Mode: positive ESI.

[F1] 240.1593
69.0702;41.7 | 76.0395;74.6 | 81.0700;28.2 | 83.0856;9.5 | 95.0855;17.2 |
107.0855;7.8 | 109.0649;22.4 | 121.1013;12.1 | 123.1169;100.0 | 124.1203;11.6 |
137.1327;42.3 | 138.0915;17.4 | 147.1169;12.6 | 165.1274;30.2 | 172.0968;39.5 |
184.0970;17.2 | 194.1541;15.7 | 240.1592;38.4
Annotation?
C13H22NO3+; most likely C13H21NO3 as [M+H]+. No structure assigned. Class: Carboxylic acids and derivatives. Elutes at 2.4 min.
Assigned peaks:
  69.0702 C5H9+
  76.0395 C2H6NO2+
  81.0700 C6H9+
  83.0856 C6H11+
  95.0855 C7H11+
  107.0855 C8H11+
  109.0649 C7H9O+
  123.1169 C9H15+
  137.1327 C10H17+
  138.0915 C8H12NO+
  147.1169 C11H15+ (C2H7NO3 lost)
  165.1274 C11H17O+ (C2H5NO2 lost)
  172.0968 C8H14NO3+ (C5H8 lost)
  184.0970 C9H14NO3+ (C4H8 lost)
  194.1541 C12H20NO+ (CH2O2 lost)
  240.1592 C13H22NO3+ (precursor)
Structure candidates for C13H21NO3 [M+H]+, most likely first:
  CC(C)=CCCC(C)=CCC(=O)NCC(=O)O (in silico) 0.10
  C=C(C)C(CC=C(C)C)CC(=O)NCC(=O)O (in silico) 0.04
  something else 0.86

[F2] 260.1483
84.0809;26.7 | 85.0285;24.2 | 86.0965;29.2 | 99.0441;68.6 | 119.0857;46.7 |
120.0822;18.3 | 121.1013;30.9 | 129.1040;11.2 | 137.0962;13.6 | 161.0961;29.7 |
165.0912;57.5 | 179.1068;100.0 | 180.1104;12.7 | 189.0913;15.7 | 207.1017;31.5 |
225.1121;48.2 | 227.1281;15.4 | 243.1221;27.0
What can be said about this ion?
The ion is C12H22NO5+. Elutes at 2.3 min.
Assigned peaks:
  85.0285 C4H5O2+
  99.0441 C5H7O2+
  119.0857 C9H11+
  137.0962 C9H13O+
  161.0961 C11H13O+ (CH9NO4 lost)
  165.0912 C10H13O2+ (C2H9NO3 lost)
  179.1068 C11H15O2+ (CH7NO3 lost)
  189.0913 C12H13O2+ (H9NO3 lost)
  207.1017 C12H15O3+ (2 H2O + NH3 lost)
  225.1121 C12H17O4+ (H2O + NH3 lost)
  243.1221 C12H19O5+ (NH3 lost)

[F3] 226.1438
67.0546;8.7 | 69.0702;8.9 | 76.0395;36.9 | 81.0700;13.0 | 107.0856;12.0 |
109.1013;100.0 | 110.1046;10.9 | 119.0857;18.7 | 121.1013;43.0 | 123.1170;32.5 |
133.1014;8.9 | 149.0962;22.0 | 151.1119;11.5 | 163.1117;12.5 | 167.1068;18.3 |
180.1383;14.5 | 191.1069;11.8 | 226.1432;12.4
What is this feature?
The ion is C12H20NO3+. Class: Carboxylic acids and derivatives. Elutes at 2.3 min.
Assigned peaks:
  67.0546 C5H7+
  69.0702 C5H9+
  76.0395 C2H6NO2+
  81.0700 C6H9+
  107.0856 C8H11+
  109.1013 C8H13+
  119.0857 C9H11+
  123.1170 C9H15+
  133.1014 C10H13+ (C2H7NO3 lost)
  149.0962 C10H13O+ (C2H7NO2 lost)
  151.1119 C10H15O+ (C2H5NO2 lost)
  163.1117 C11H15O+ (CH5NO2 lost)
  167.1068 C10H15O2+ (C2H5NO lost)
  180.1383 C11H18NO+ (CH2O2 lost)
  191.1069 C12H15O2+ (H2O + NH3 lost)
  226.1432 C12H20NO3+ (precursor)

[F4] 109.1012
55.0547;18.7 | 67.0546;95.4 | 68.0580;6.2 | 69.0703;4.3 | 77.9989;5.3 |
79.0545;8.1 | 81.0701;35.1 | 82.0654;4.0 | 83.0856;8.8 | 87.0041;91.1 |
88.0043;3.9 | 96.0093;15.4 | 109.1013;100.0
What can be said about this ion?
The ion is C8H13+. Possibly formed in the source. Elutes at 2.2 min.
Assigned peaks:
  55.0547 C4H7+ (C4H6 lost)
  67.0546 C5H7+ (C3H6 lost)
  69.0703 C5H9+ (C3H4 lost)
  79.0545 C6H7+ (C2H6 lost)
  81.0701 C6H9+ (C2H4 lost)
  83.0856 C6H11+ (C2H2 lost)
  109.1013 C8H13+ (precursor)

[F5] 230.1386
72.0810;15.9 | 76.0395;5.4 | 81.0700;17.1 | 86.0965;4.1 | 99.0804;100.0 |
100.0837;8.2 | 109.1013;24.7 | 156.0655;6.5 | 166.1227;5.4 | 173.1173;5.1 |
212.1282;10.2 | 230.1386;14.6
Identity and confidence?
The ion is C11H20NO4+. Class: Carboxylic acids and derivatives. Elutes at 2.3 min.
Assigned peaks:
  72.0810 C4H10N+
  76.0395 C2H6NO2+
  81.0700 C6H9+
  86.0965 C5H12N+
  99.0804 C6H11O+
  109.1013 C8H13+
  156.0655 C7H10NO3+ (C4H10O lost)
  166.1227 C10H16NO+ (CH2O2 + H2O lost)
  173.1173 C9H17O3+ (C2H3NO lost)
  212.1282 C11H18NO3+ (H2O lost)
  230.1386 C11H20NO4+ (precursor)

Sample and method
Organism: Mus musculus
Acquired on: Q Exactive
Sample metadata: treatment: intermittent hypoxia and hypercapnia; time: age 10 weeks; material: feces; method: RPLC positive mode Q Exactive; medium: high-fat diet; genotype: Ldlr knockout; health: obstructive sleep apnea model
Title: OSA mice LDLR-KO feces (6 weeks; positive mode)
